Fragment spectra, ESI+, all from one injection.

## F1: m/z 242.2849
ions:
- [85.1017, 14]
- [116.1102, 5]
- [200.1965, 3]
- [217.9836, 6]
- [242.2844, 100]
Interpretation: The ion is C16H36N+. Class: Organonitrogen compounds. Estimated probability 1.00. Retention 6.3 min.
Peak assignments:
- 85.1017 = C6H13+ loss of C10H23N
- 242.2844 = C16H36N+ (precursor)

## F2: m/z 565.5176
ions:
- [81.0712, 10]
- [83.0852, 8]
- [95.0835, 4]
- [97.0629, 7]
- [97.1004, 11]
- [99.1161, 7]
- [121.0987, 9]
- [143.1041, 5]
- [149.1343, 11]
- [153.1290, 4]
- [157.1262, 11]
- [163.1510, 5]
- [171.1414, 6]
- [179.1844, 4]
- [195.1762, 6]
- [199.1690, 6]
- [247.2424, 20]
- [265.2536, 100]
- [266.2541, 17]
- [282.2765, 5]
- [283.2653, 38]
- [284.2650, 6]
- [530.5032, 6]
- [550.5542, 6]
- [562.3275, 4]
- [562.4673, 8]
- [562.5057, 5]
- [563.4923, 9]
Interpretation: The ion is C36H69O4+. Class: Fatty Acyls. Estimated probability 0.99. Retention 7.0 min.
Peak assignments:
- 83.0852 = C6H11+
- 97.1004 = C7H13+
- 99.1161 = C7H15+
- 199.1690 = C12H23O2+
- 247.2424 = C18H31+
- 265.2536 = C18H33O+

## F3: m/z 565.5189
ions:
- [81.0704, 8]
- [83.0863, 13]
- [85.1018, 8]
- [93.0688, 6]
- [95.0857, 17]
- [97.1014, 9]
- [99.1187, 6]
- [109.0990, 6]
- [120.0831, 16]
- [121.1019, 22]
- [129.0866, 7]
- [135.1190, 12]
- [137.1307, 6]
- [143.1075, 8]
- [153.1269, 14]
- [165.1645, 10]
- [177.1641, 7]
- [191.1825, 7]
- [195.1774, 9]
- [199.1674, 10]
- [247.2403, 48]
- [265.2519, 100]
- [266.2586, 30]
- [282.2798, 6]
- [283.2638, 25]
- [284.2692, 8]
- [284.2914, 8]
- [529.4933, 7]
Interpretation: The ion is C36H69O4+. Class: Fatty Acyls. Estimated probability 1.00. Retention 7.5 min.
Peak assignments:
- 81.0704 = C6H9+
- 83.0863 = C6H11+
- 85.1018 = C6H13+
- 93.0688 = C7H9+
- 95.0857 = C7H11+
- 97.1014 = C7H13+
- 121.1019 = C9H13+
- 143.1075 = C8H15O2+
- 153.1269 = C10H17O+
- 165.1645 = C12H21+
- 177.1641 = C13H21+
- 247.2403 = C18H31+
- 265.2519 = C18H33O+
- 283.2638 = C18H35O2+

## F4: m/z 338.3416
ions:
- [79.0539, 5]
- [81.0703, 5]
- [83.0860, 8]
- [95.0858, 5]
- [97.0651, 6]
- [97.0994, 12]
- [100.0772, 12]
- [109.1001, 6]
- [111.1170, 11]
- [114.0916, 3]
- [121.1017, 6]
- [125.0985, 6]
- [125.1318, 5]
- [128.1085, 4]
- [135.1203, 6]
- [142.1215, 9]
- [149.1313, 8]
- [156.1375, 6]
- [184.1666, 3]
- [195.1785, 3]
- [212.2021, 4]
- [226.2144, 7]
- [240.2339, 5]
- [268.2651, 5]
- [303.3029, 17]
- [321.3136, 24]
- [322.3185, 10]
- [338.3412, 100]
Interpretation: Ion C22H44NO+, likely [M+H]+ of C22H43NO; structure open. Class: Fatty Acyls. Estimated probability 0.96. Retention 7.6 min.
Peak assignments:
- 79.0539 = C6H7+
- 81.0703 = C6H9+
- 83.0860 = C6H11+
- 95.0858 = C7H11+
- 97.0651 = C6H9O+
- 109.1001 = C8H13+
- 111.1170 = C8H15+
- 114.0916 = C6H12NO+
- 121.1017 = C9H13+
- 125.1318 = C9H17+
- 149.1313 = C11H17+ loss of C11H27NO
- 156.1375 = C9H18NO+ loss of C13H26
- 212.2021 = C13H26NO+ loss of C9H18
- 303.3029 = C22H39+ loss of H2O + NH3
- 321.3136 = C22H41O+ loss of NH3
- 338.3412 = C22H44NO+ (precursor)

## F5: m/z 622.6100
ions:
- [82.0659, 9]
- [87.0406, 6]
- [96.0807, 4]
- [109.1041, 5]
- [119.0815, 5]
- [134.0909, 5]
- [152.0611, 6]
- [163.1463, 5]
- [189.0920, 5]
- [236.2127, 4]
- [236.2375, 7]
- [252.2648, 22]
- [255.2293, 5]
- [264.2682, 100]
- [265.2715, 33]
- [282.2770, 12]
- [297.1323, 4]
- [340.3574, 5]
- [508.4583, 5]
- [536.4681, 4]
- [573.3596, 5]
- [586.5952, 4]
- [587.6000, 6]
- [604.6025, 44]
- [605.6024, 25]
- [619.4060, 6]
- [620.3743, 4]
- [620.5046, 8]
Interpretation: Head-group and chain ions give ceramide: Cer 18:1;O2/22:0, C40H79NO3, [M+H]+. Retention 8.3 min.
Peak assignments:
- 82.0659 = C5H8N+
- 96.0807 = C6H10N+
- 236.2375 = C16H30N+
- 264.2682 = C18H34N+
- 340.3574 = C22H46NO+
- 586.5952 = C40H76NO+ loss of 2 H2O
- 604.6025 = C40H78NO2+ loss of H2O

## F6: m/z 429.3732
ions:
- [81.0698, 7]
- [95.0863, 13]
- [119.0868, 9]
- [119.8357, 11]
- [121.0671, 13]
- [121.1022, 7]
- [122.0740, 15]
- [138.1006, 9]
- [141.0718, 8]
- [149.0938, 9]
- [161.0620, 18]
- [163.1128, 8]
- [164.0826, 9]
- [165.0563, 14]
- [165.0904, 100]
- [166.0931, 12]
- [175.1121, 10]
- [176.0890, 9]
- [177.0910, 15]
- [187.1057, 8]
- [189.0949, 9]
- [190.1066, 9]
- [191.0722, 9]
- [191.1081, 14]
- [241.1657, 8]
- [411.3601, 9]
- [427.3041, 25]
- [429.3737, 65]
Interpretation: The ion is C29H49O2+. Estimated probability 0.99. Retention 10.0 min.
Peak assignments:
- 81.0698 = C6H9+
- 95.0863 = C7H11+
- 165.0904 = C10H13O2+
- 175.1121 = C12H15O+
- 177.0910 = C11H13O2+
- 411.3601 = C29H47O+ loss of H2O
- 429.3737 = C29H49O2+ (precursor)

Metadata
Acquired on: maXis
Study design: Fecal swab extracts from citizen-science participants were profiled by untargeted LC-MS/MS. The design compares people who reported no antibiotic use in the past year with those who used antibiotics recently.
Run type: blank
Method: RP C18 LC-MS/MS positive, maXis qTOF
Title: AMG 500 antibiotics 09222016
